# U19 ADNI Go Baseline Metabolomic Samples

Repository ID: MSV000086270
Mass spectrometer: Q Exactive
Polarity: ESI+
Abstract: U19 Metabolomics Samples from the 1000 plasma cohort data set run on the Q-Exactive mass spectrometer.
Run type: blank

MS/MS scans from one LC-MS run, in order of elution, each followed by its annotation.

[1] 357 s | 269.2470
{"ms2": [[95.086,1.00,"C7H11+ loss of C10H22O2"],[269.247,0.84,"C17H33O2+ precursor"],[69.071,0.84,"C5H9+"],[83.086,0.70,"C6H11+ loss of C11H22O2"],[81.070,0.69,"C6H9+ loss of C11H24O2"],[57.071,0.66,"C4H9+"],[109.101,0.56,"C8H13+ loss of C9H20O2"],[97.101,0.48,"C7H13+ loss of C10H20O2"],[55.055,0.35,"C4H7+"],[121.101,0.34,"C9H13+ loss of C8H20O2"],[137.132,0.32,"C10H17+ loss of C7H16O2"],[123.117,0.31,"C9H15+ loss of C8H18O2"],[60.045,0.24],[71.086,0.24,"C5H11+ loss of C12H22O2"],[71.050,0.23,"C4H7O+ loss of C13H26O"],[85.065,0.23,"C5H9O+ loss of C12H24O"],[111.117,0.22,"C8H15+ loss of C9H18O2"],[135.117,0.21,"C10H15+ loss of C7H18O2"],[107.086,0.20,"C8H11+ loss of C9H22O2"],[149.132,0.20],[213.127,0.19],[67.055,0.18,"C5H7+"],[227.143,0.17],[57.034,0.16,"C3H5O+"],[85.102,0.16,"C6H13+ loss of C11H20O2"],[251.200,0.15],[80.948,0.14],[233.226,0.13,"C17H29+ loss of 2 H2O"],[251.236,0.12,"C17H31O+ loss of H2O"],[163.148,0.12],[113.096,0.12,"C7H13O+ loss of C10H20O"],[93.070,0.11,"C7H9+ loss of C10H24O2"],[227.256,0.10],[124.087,0.10],[151.148,0.10,"C11H19+ loss of C6H14O2"],[111.081,0.09,"C7H11O+ loss of C10H22O"]]}
Call: The ion is C17H33O2+. Confidence 1.00.

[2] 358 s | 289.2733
{"ms2": [[57.071,1.00,"C4H9+"],[71.086,0.95,"C5H11+"],[85.102,0.58,"C6H13+"],[90.977,0.30],[89.060,0.16],[107.071,0.15,"C4H11O3+ loss of C13H26"],[220.934,0.07],[95.086,0.06,"C7H11+ loss of C10H26O3"],[109.101,0.05,"C8H13+ loss of C9H24O3"],[82.945,0.05],[72.089,0.05],[147.116,0.05],[81.070,0.05,"C6H9+"],[242.248,0.04],[273.220,0.04],[58.074,0.04],[107.086,0.04],[55.055,0.03],[88.076,0.03],[135.117,0.03],[69.070,0.03],[283.267,0.03],[109.023,0.03],[274.175,0.03],[123.117,0.03],[86.105,0.03],[74.060,0.03],[219.786,0.03],[257.133,0.03],[92.067,0.03],[91.055,0.03],[139.111,0.02],[248.900,0.02],[87.044,0.02],[131.086,0.02],[94.955,0.02]]}
Call: Ion C17H37O3+, likely [M+H]+ of C17H36O3; structure open. Likely class: Organooxygen compounds. Confidence 0.94.
Ranked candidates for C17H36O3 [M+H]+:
  2-(2-tridecoxyethoxy)ethanol, CCCCCCCCCCCCCOCCOCCO: 0.27
  none of these: 0.73

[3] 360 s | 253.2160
{"ms2": [[69.071,1.00,"C5H9+ loss of C11H20O2"],[83.086,0.82,"C6H11+ loss of C10H18O2"],[95.086,0.73,"C7H11+ loss of C9H18O2"],[212.237,0.70],[253.216,0.68,"C16H29O2+ precursor"],[109.101,0.68,"C8H13+ loss of C8H16O2"],[81.070,0.65,"C6H9+ loss of C10H20O2"],[57.071,0.65,"C4H9+ loss of C12H20O2"],[97.101,0.55,"C7H13+ loss of C9H16O2"],[55.055,0.44,"C4H7+ loss of C12H22O2"],[141.091,0.41,"C8H13O2+ loss of C8H16"],[71.086,0.38,"C5H11+ loss of C11H18O2"],[85.029,0.31,"C4H5O2+ loss of C12H24"],[135.117,0.27,"C10H15+ loss of C6H14O2"],[93.070,0.26,"C7H9+ loss of C9H20O2"],[113.096,0.25,"C7H13O+ loss of C9H16O"],[85.065,0.23,"C5H9O+ loss of C11H20O"],[137.132,0.22,"C10H17+ loss of C6H12O2"],[60.045,0.22],[121.101,0.22,"C9H13+ loss of C7H16O2"],[123.117,0.21,"C9H15+ loss of C7H14O2"],[97.065,0.21,"C6H9O+ loss of C10H20O"],[123.080,0.20,"C8H11O+ loss of C8H18O"],[71.050,0.20,"C4H7O+ loss of C12H22O"],[85.102,0.20,"C6H13+ loss of C10H16O2"],[107.086,0.19,"C8H11+ loss of C8H18O2"],[99.081,0.18,"C6H11O+ loss of C10H18O"],[127.075,0.17,"C7H11O2+ loss of C9H18"],[149.132,0.17,"C11H17+ loss of C5H12O2"],[57.034,0.17,"C3H5O+ loss of C13H24O"],[125.132,0.15,"C9H17+ loss of C7H12O2"],[235.206,0.15,"C16H27O+ loss of H2O"],[147.117,0.15],[127.112,0.14,"C8H15O+ loss of C8H14O"],[111.117,0.13,"C8H15+ loss of C8H14O2"],[67.055,0.13,"C5H7+ loss of C11H22O2"]]}
Call: The ion is C16H29O2+. Likely class: Fatty Acyls. Confidence 1.00.

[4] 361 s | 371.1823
{"ms2": [[371.182,1.00,"C20H28NaO5+ precursor"],[259.057,0.43,"C12H12NaO5+ loss of C8H16"],[90.977,0.34],[111.042,0.08,"C4H8NaO2+"],[260.061,0.07],[158.964,0.04],[236.907,0.04],[95.086,0.04,"C7H11+"],[315.190,0.04],[81.070,0.03,"C6H9+"],[109.101,0.03,"C8H13+"],[283.263,0.02],[171.005,0.02],[121.065,0.02],[57.071,0.02],[335.294,0.01],[97.101,0.01],[71.086,0.01],[226.951,0.01],[123.117,0.01],[135.117,0.01],[119.086,0.01],[83.086,0.01],[227.127,0.01],[118.032,0.01],[165.091,0.01],[107.086,0.01],[304.894,0.01],[93.070,0.01],[112.045,0.01],[240.746,0.01],[319.264,0.01],[80.948,0.01],[308.818,0.01],[85.102,0.01],[91.055,0.01]]}
Call: Ion C20H28NaO5+, likely [M+Na]+ of C20H28O5; structure open. Likely class: Benzene and substituted derivatives. This ion alone may not settle the call. Confidence 0.91.

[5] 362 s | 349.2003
{"ms2": [[149.023,1.00,"C8H5O3+"],[89.060,0.69],[71.086,0.64,"C5H11+"],[151.096,0.51,"C6H15O4+ loss of C14H14O"],[57.071,0.51,"C4H9+"],[85.102,0.23,"C6H13+"],[219.065,0.14,"C12H11O4+ loss of C8H18O"],[133.086,0.12],[333.299,0.10],[71.050,0.08,"C4H7O+"],[150.027,0.08],[90.977,0.05],[304.261,0.04],[69.070,0.04],[235.205,0.02],[109.101,0.02],[220.068,0.02],[287.130,0.02],[107.070,0.02],[81.070,0.02],[95.086,0.02],[107.086,0.02],[72.089,0.02],[93.070,0.02],[123.117,0.02],[185.153,0.02],[305.140,0.02],[333.280,0.02],[58.074,0.01],[99.117,0.01],[87.045,0.01],[97.101,0.01],[90.064,0.01],[55.055,0.01]]}
Call: Ion C20H29O5+, likely [M+H]+ of C20H28O5; structure open. Likely class: Benzene and substituted derivatives. Confidence 0.98.

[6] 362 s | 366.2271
{"ms2": [[149.023,1.00,"C8H5O3+"],[71.086,0.36,"C5H11+"],[57.071,0.25,"C4H9+"],[89.060,0.23],[219.065,0.17],[219.117,0.13,"C17H15+ loss of C3H17NO5"],[150.026,0.09],[71.050,0.07,"C4H7O+"],[90.977,0.06],[254.104,0.06],[95.086,0.05,"C7H11+"],[109.101,0.04],[85.102,0.04],[81.070,0.04],[67.055,0.04],[91.055,0.03],[366.230,0.03,"C20H32NO5+ precursor"],[69.071,0.02],[72.089,0.02],[85.065,0.02],[331.263,0.02],[121.101,0.02],[97.101,0.02],[82.945,0.02],[83.086,0.02],[79.055,0.02],[107.086,0.02],[212.164,0.02],[80.948,0.02],[87.045,0.02],[220.068,0.02],[267.112,0.02],[333.278,0.02],[131.070,0.01],[135.117,0.01],[99.081,0.01]]}
Call: Ion C20H32NO5+, likely [M+NH4]+ of C20H28O5; structure open. Likely class: Benzene and substituted derivatives. Confidence 0.97.

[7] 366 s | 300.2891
{"ms2": [[62.061,1.00,"C2H8NO+"],[300.289,0.14,"C18H38NO2+ precursor"],[283.263,0.13,"C18H35O2+ loss of NH3"],[57.071,0.06,"C4H9+"],[71.086,0.06,"C5H11+"],[95.086,0.05,"C7H11+"],[282.279,0.04,"C18H36NO+ loss of H2O"],[85.102,0.04,"C6H13+"],[81.070,0.03,"C6H9+"],[109.102,0.03,"C8H13+ loss of C10H25NO2"],[284.266,0.03],[83.086,0.02,"C6H11+"],[63.064,0.02],[258.279,0.02],[69.071,0.02,"C5H9+"],[67.055,0.02,"C5H7+"],[97.102,0.02,"C7H13+"],[123.117,0.01,"C9H15+ loss of C9H23NO2"]]}
Call: Neutral formula C18H37NO2 ([M+H]+); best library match Palmitoylethanolamide, SMILES CCCCCCCCCCCCCCCC(=O)NCCO. Shorthand NAE 16:0. Branching and double-bond position are not determined by this spectrum. Belongs to Organic acids and derivatives > Carboximidic acids and derivatives.

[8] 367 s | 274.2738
{"ms2": [[274.274,1.00,"C16H36NO2+ precursor"],[57.071,0.15,"C4H9+"],[71.086,0.12,"C5H11+"],[59.050,0.10,"C3H7O+"],[85.102,0.09,"C6H13+ loss of C10H23NO2"],[88.076,0.08,"C4H10NO+ loss of C12H26O"],[89.060,0.05],[106.087,0.05,"C4H12NO2+ loss of C12H24"],[256.264,0.04,"C16H34NO+ loss of H2O"],[80.948,0.03],[70.066,0.03,"C4H8N+"],[90.977,0.03],[107.070,0.02],[102.092,0.02,"C5H12NO+ loss of C11H24O"],[257.267,0.01],[233.765,0.01],[121.101,0.01,"C9H13+ loss of C7H23NO2"],[106.892,0.01],[107.904,0.01],[145.156,0.01],[69.070,0.01,"C5H9+"],[158.097,0.01]]}
Call: The ion is C16H36NO2+. Confidence 1.00.

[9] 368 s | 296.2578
{"ms2": [[151.112,1.00,"C10H15O+ loss of C8H19NO"],[85.102,0.68,"C6H13+"],[133.101,0.52,"C10H13+ loss of C8H21NO2"],[113.096,0.48,"C7H13O+ loss of C11H21NO"],[57.071,0.42,"C4H9+"],[71.086,0.40,"C5H11+"],[95.086,0.28,"C7H11+"],[165.127,0.28,"C11H17O+ loss of C7H17NO"],[81.070,0.24,"C6H9+"],[279.232,0.24,"C18H31O2+ loss of NH3"],[93.070,0.22,"C7H9+"],[147.117,0.21,"C11H15+ loss of C7H19NO2"],[85.065,0.21,"C5H9O+"],[99.081,0.20,"C6H11O+ loss of C12H23NO"],[105.070,0.20,"C8H9+ loss of C10H25NO2"],[179.143,0.20,"C12H19O+ loss of C6H15NO"],[90.977,0.19],[261.221,0.19,"C18H29O+ loss of H2O + NH3"],[121.101,0.15,"C9H13+ loss of C9H21NO2"],[80.948,0.15],[107.086,0.15,"C8H11+ loss of C10H23NO2"],[119.086,0.13,"C9H11+ loss of C9H23NO2"],[82.945,0.13],[69.070,0.13,"C5H9+"],[161.132,0.13,"C12H17+ loss of C6H17NO2"],[109.101,0.13,"C8H13+ loss of C10H21NO2"],[152.115,0.12],[67.055,0.12,"C5H7+"],[149.132,0.11,"C11H17+ loss of C7H17NO2"],[95.050,0.10,"C6H7O+"],[83.086,0.10,"C6H11+"],[243.210,0.09,"C18H27+ loss of 2 H2O + NH3"],[123.117,0.09,"C9H15+ loss of C9H19NO2"],[55.055,0.08,"C4H7+"],[135.117,0.08,"C10H15+ loss of C8H19NO2"],[79.055,0.08,"C6H7+"]]}
Call: The ion is C18H34NO2+. Confidence 1.00.

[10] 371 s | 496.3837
{"ms2": [[103.039,1.00,"C4H7O3+"],[89.060,0.81,"C4H9O2+"],[133.086,0.34,"C6H13O3+"],[297.154,0.33,"C12H25O8+ loss of C13H29N"],[87.044,0.28,"C4H7O2+"],[131.070,0.19,"C6H11O3+"],[177.112,0.14,"C8H17O4+"],[175.096,0.14,"C8H15O4+"],[251.149,0.13,"C11H23O6+"],[147.065,0.12,"C6H11O4+"],[163.096,0.09,"C7H15O4+"],[269.159,0.08,"C11H25O7+"],[279.144,0.07],[59.050,0.07,"C3H7O+"],[191.091,0.07,"C8H15O5+"],[103.076,0.07,"C5H11O2+"],[298.158,0.05],[57.071,0.05,"C4H9+"],[71.086,0.05,"C5H11+"],[104.043,0.04],[195.123,0.04,"C8H19O5+"],[90.977,0.04],[134.089,0.04],[121.086,0.04],[165.112,0.04],[80.948,0.03],[64.978,0.03],[91.888,0.03],[123.117,0.03],[109.101,0.03],[85.102,0.03],[283.174,0.02],[67.055,0.02],[288.845,0.02],[397.063,0.02],[235.117,0.02]]}
Call: Ion C25H54NO8+, likely [M+NH4]+ of C25H50O8; structure open. Likely class: Carboxylic acids and derivatives. Confidence 0.94.
Ranked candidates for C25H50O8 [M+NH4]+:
  CCCCCCCCCCCCCOCCOCCOCCOCCOCCOCC(=O)O: 0.07
  CCCCCCCCCCCCCOC(=O)COCCOCCOCCOCCOCCO (in silico): 0.03
  none of these: 0.90

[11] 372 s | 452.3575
{"ms2": [[103.039,1.00,"C4H7O3+"],[133.086,0.66,"C6H13O3+"],[89.060,0.65,"C4H9O2+"],[253.128,0.59,"C10H21O7+ loss of C13H29N"],[207.123,0.42,"C9H19O5+"],[87.045,0.34,"C4H7O2+"],[131.070,0.34,"C6H11O3+"],[121.086,0.31,"C5H13O3+"],[235.117,0.25,"C10H19O6+"],[149.023,0.22],[90.977,0.21],[147.065,0.16,"C6H11O4+"],[103.076,0.10,"C5H11O2+"],[71.086,0.09,"C5H11+"],[59.050,0.09,"C3H7O+"],[141.091,0.09,"C8H13O2+"],[57.071,0.08,"C4H9+"],[254.132,0.08],[151.096,0.07,"C6H15O4+"],[208.126,0.05],[104.043,0.05],[134.089,0.04],[236.121,0.04],[90.064,0.03],[85.102,0.03],[107.071,0.03],[113.060,0.03],[71.050,0.03],[159.102,0.03],[239.149,0.02],[163.097,0.02],[109.102,0.02],[177.112,0.02],[132.074,0.02],[195.123,0.02],[317.207,0.02]]}
Call: Ion C23H50NO7+, likely [M+NH4]+ of C23H46O7; structure open. Likely class: Carboxylic acids and derivatives. Confidence 0.95.
Ranked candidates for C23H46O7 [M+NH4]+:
  CCCCCCCCCCCCCOCCOCCOCCOCCOCC(=O)O: 0.30
  CCCCCCCCCCCCCOC(=O)COCCOCCOCCOCCO: 0.18
  none of these: 0.52

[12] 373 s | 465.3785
{"ms2": [[239.149,1.00,"C10H23O6+"],[89.060,0.84],[133.086,0.76],[177.112,0.10],[283.175,0.10,"C12H27O7+ loss of C13H26"],[149.023,0.08],[57.071,0.06,"C4H9+"],[240.152,0.05],[151.096,0.04,"C6H15O4+"],[90.977,0.04],[195.123,0.04,"C8H19O5+"],[125.096,0.04],[71.086,0.04],[87.045,0.03],[217.107,0.03],[446.146,0.03],[134.090,0.03],[93.013,0.03],[453.911,0.03],[90.063,0.02],[64.978,0.02],[81.070,0.02],[95.086,0.02],[97.101,0.02],[176.113,0.02],[77.074,0.02],[93.921,0.02],[108.980,0.02]]}
Call: Ion C25H53O7+, likely [M+H]+ of C25H52O7; structure open. Likely class: Organooxygen compounds. Confidence 0.94.
Ranked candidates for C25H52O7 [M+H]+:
  CCCCCCCCCCCCCOCCOCCOCCOCCOCCOCCO: 0.18
  CCCCCCCCCCCC(C)OCCOCCOCCOCCOCCOCCO (in silico): 0.09
  none of these: 0.73
